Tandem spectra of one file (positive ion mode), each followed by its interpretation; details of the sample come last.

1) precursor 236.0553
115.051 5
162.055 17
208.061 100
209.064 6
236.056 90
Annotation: Ion C11H10NO5+, likely [M+H]+ of C11H9NO5; structure open. Class: Quinolines and derivatives. RT 1.1 min.
Fragment ions: 162.055: C9H8NO2+ | 208.061: C10H10NO4+ | 236.056: C11H10NO5+ (precursor)

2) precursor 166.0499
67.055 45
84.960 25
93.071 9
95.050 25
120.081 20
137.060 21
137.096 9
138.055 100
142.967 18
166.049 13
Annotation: Composition C8H8NO3+; not identified further. RT 1.2 min.
Fragment ions: 67.055: C5H7+ | 95.050: C6H7O+ | 138.055: C7H8NO2+ | 166.049: C8H8NO3+ (precursor)

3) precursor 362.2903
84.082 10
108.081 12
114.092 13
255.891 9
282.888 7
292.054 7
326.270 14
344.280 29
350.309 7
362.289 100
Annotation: Composition C19H40NO5+; not identified further. RT 2.2 min.
Ranked candidates for C19H39NO5 [M+H]+: 2-decyl-6-(hydroxymethyl)-3-(propylamino)oxane-2,4,5-triol, CCCCCCCCCCC1(O)OC(CO)C(O)C(O)C1NCCC 0.17 | N-acetyl-2,4,10,17-tetrahydroxyheptadecylamine, CC(=O)NCC(O)CC(O)CCCCCC(O)CCCCCCCO 0.15 | CCCCCCCCCCCCC1(O)OC(CO)C(O)C(O)C1NC 0.06 | none of these 0.62
Fragment ions: 84.082: C5H10N+ | 108.081: C7H10N+ | 114.092: C6H12NO+ | 326.270: C19H36NO3+ | 344.280: C19H38NO4+ | 362.289: C19H40NO5+ (precursor)

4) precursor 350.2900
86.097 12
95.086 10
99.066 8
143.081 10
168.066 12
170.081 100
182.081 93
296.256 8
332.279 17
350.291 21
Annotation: Formula only (level 4): C18H39NO5, [M+H]+. RT 2.4 min.
Fragment ions: 86.097: C5H12N+ | 95.086: C7H11+ | 332.279: C18H38NO4+ | 350.291: C18H40NO5+ (precursor)

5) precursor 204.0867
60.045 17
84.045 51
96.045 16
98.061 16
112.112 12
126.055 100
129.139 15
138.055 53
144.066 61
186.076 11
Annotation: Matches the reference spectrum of N-acetylglucosamine. Formula C8H15NO6, ion [M+H-H2O]+, structure CC(=O)NC1C(O)OC(CO)C(O)C1O. The isomer N-Acetyl-D-Mannosamine (CC(=O)NC(C=O)C(O)C(O)C(O)CO) fits about as well. Class: Organic oxygen compounds > Organooxygen compounds. RT 2.4 min.
Fragment ions: 60.045: C2H6NO+ | 84.045: C4H6NO+ | 96.045: C5H6NO+ | 98.061: C5H8NO+ | 126.055: C6H8NO2+ | 138.055: C7H8NO2+ | 144.066: C6H10NO3+ | 186.076: C8H12NO4+

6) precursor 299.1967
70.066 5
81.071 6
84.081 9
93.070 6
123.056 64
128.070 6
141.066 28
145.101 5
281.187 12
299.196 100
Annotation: Tentative composition C15H27N2O4+. RT 2.6 min.
Fragment ions: 70.066: C4H8N+ | 81.071: C6H9+ | 84.081: C5H10N+ | 93.070: C7H9+ | 123.056: C6H7N2O+ | 128.070: C6H10NO2+ | 141.066: C6H9N2O2+ | 145.101: C11H13+ | 281.187: C15H25N2O3+ | 299.196: C15H27N2O4+ (precursor)

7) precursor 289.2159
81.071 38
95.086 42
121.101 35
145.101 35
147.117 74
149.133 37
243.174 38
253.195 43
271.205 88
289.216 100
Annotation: Formula C19H28O2, ion [M+H]+. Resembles Dehydroepiandrosterone (CC12CCC3C(CC=C4CC(O)CCC43C)C1CCC2=O) but not peak for peak; possibly an isomer. The spectrum does not separate it from androstanedione (CC12CCC3C(CCC4CC(=O)CCC43C)C1CCC2=O). Class: Steroids and steroid derivatives. RT 3.6 min.
Fragment ions: 81.071: C6H9+ | 95.086: C7H11+ | 121.101: C9H13+ | 145.101: C11H13+ | 147.117: C11H15+ | 149.133: C11H17+ | 253.195: C19H25+ | 271.205: C19H27O+ | 289.216: C19H29O2+ (precursor)

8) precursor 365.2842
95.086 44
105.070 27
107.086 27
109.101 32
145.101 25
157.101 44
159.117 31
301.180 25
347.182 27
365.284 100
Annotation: Tentative composition C26H37O+. This ion alone may not settle the call. RT 3.9 min.
Fragment ions: 95.086: C7H11+ | 105.070: C8H9+ | 107.086: C8H11+ | 109.101: C8H13+ | 145.101: C11H13+ | 157.101: C12H13+ | 159.117: C12H15+ | 365.284: C26H37O+ (precursor)

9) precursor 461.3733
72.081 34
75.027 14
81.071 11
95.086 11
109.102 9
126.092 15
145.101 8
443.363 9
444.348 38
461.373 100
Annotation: Ion C28H49N2O3+, likely [M+H]+ of C28H48N2O3; structure open. RT 4.1 min.
Ranked candidates for C28H48N2O3 [M+H]+: CC(=CCC(=O)NCCCCN)C1CCC2C3C(O)CC4CC(O)CCC4(C)C3CCC12C (in silico) 0.13 | none of these 0.87
Fragment ions: 72.081: C4H10N+ | 81.071: C6H9+ | 95.086: C7H11+ | 109.102: C8H13+ | 126.092: C7H12NO+ | 145.101: C11H13+ | 443.363: C28H47N2O2+ | 444.348: C28H46NO3+ | 461.373: C28H49N2O3+ (precursor)

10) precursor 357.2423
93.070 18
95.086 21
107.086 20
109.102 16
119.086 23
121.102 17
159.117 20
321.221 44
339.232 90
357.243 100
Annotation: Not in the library, but it fragments like 9-acetyl-17-hydroxy-10,14-dimethyl-20-oxahexacyclo[11.9.0.0<2,10>.0<4,9>.0<14, 19>.0<19,21>]docosane (CC(=O)C12CCCCC1CC1C3CC4OC45CC(O)CCC5(C)C3CCC12C) offset by -30.0470 = -C2H6. (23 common, 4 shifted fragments) So [M+H]+ of C23H32O3. The scaffold is a hypothesis. RT 4.2 min.
Fragment ions: 93.070: C7H9+ | 95.086: C7H11+ | 107.086: C8H11+ | 109.102: C8H13+ | 119.086: C9H11+ | 121.102: C9H13+ | 159.117: C12H15+ | 321.221: C23H29O+ | 339.232: C23H31O2+ | 357.243: C23H33O3+ (precursor)

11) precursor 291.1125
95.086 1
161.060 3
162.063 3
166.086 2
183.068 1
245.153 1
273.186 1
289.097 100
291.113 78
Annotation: Formula C18H14N2O2 ([M+H]+), rings plus double bonds: 13. No structure assigned. RT 4.3 min.

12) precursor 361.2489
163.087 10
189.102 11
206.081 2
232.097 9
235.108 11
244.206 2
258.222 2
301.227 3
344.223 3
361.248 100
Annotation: Best formula C21H32N2O3 as [M+H]+; not identified further. RT 4.5 min.
Fragment ions: 163.087: C9H11N2O+ | 189.102: C11H13N2O+ | 206.081: C11H12NO3+ | 232.097: C13H14NO3+ | 235.108: C12H15N2O3+ | 244.206: C17H26N+ | 258.222: C18H28N+ | 301.227: C19H29N2O+ | 344.223: C21H30NO3+ | 361.248: C21H33N2O3+ (precursor)

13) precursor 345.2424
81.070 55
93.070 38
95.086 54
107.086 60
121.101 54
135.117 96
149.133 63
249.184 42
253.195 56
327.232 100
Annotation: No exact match. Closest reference: ChenoDeoxyCholic acid, CC(CCC(=O)O)C1CCC2C3C(O)CC4CC(O)CCC4(C)C3CCC12C ([M+H-H2O]+ 375.2894), shifted by -30.0470 (-C2H6). 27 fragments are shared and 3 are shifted. Ion formula C22H33O3+. The formula is firmer than the structure. RT 4.5 min.
Fragment ions: 81.070: C6H9+ | 93.070: C7H9+ | 95.086: C7H11+ | 107.086: C8H11+ | 121.101: C9H13+ | 135.117: C10H15+ | 149.133: C11H17+ | 327.232: C22H31O2+

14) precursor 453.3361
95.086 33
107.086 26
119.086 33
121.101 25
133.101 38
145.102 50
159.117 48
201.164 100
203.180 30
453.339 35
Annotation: Composition C30H45O3+; not identified further. Class: Prenol lipids. RT 4.7 min.
Fragment ions: 95.086: C7H11+ | 107.086: C8H11+ | 119.086: C9H11+ | 121.101: C9H13+ | 133.101: C10H13+ | 145.102: C11H13+ | 159.117: C12H15+ | 201.164: C15H21+ | 203.180: C15H23+ | 453.339: C30H45O3+ (precursor)

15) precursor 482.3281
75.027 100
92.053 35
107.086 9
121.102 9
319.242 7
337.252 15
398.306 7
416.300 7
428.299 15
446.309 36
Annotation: Ion C27H48NO4S+, likely [M+H]+ of C27H47NO4S; structure open. Class: Steroids and steroid derivatives. RT 5.0 min.
Ranked candidates for C27H47NO4S [M+H]+: CSCCNC(=O)CCC(C)C1CCC2C3C(O)C(O)C4CC(O)CCC4(C)C3CCC12C 0.45 | CSCCNC(=O)CCC(C)C1CCC2C3C(O)CC4CC(O)CCC4(C)C3CC(O)C12C 0.21 | none of these 0.34
Fragment ions: 75.027: C3H7S+ | 92.053: C3H10NS+ | 107.086: C8H11+ | 121.102: C9H13+ | 319.242: C24H31+ | 337.252: C24H33O+ | 398.306: C26H40NO2+ | 416.300: C26H42NOS+ | 428.299: C27H42NOS+ | 446.309: C27H44NO2S+

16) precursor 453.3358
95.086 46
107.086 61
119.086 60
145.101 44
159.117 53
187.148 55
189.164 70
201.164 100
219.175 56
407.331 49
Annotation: Composition C30H45O3+; not identified further. Class: Prenol lipids. RT 5.3 min.
Fragment ions: 95.086: C7H11+ | 107.086: C8H11+ | 119.086: C9H11+ | 145.101: C11H13+ | 159.117: C12H15+ | 187.148: C14H19+ | 189.164: C14H21+ | 201.164: C15H21+ | 219.175: C15H23O+ | 407.331: C29H43O+

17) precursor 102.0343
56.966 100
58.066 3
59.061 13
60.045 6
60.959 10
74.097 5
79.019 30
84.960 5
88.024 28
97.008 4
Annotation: Unknown. RT 5.6 min.

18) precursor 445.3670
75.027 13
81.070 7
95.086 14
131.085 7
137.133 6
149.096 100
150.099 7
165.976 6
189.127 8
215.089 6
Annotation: Composition C29H49O3+; not identified further. Class: Prenol lipids. RT 6.0 min.
Ranked candidates for C29H48O3 [M+H]+: Cc1cc(C)c2c(c1C)OC(C)(CCCC(C)CCCC(C)CCCC(C)C(=O)O)CC2 (in silico) 0.12 | none of these 0.88
Fragment ions: 81.070: C6H9+ | 95.086: C7H11+ | 131.085: C10H11+ | 137.133: C10H17+ | 149.096: C10H13O+ | 189.127: C13H17O+

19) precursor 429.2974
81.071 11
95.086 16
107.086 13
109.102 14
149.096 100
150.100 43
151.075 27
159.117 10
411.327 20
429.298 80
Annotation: Ion C25H42NaO4+, likely [M+Na]+ of C25H42O4; structure open. RT 6.0 min.
Fragment ions: 81.071: C6H9+ | 95.086: C7H11+ | 107.086: C8H11+ | 109.102: C8H13+ | 149.096: C10H13O+ | 151.075: C9H11O2+ | 159.117: C12H15+ | 429.298: C25H42NaO4+ (precursor)

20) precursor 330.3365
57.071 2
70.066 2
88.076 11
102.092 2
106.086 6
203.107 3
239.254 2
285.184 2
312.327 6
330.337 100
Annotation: Composition C20H44NO2+; not identified further. RT 6.3 min.
Fragment ions: 57.071: C4H9+ | 312.327: C20H42NO+ | 330.337: C20H44NO2+ (precursor)

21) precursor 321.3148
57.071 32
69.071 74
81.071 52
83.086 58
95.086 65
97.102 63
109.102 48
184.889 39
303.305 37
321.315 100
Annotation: Composition C22H41O+; not identified further. Class: Fatty Acyls. RT 9.0 min.
Fragment ions: 57.071: C4H9+ | 69.071: C5H9+ | 81.071: C6H9+ | 83.086: C6H11+ | 95.086: C7H11+ | 97.102: C7H13+ | 109.102: C8H13+ | 303.305: C22H39+ | 321.315: C22H41O+ (precursor)

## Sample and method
Source: Rattus norvegicus
MS platform: Q Exactive
Extract: methanol-water methanol-water (1:1)
Treatment: control diet
Method: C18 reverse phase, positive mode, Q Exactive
Material: feces
Latitude and longitude as deposited: 42.06 N, 87.67 W
Strain: Sprague Dawley
Time: time point 2
Title: ONR Primary - Stool and Plasma
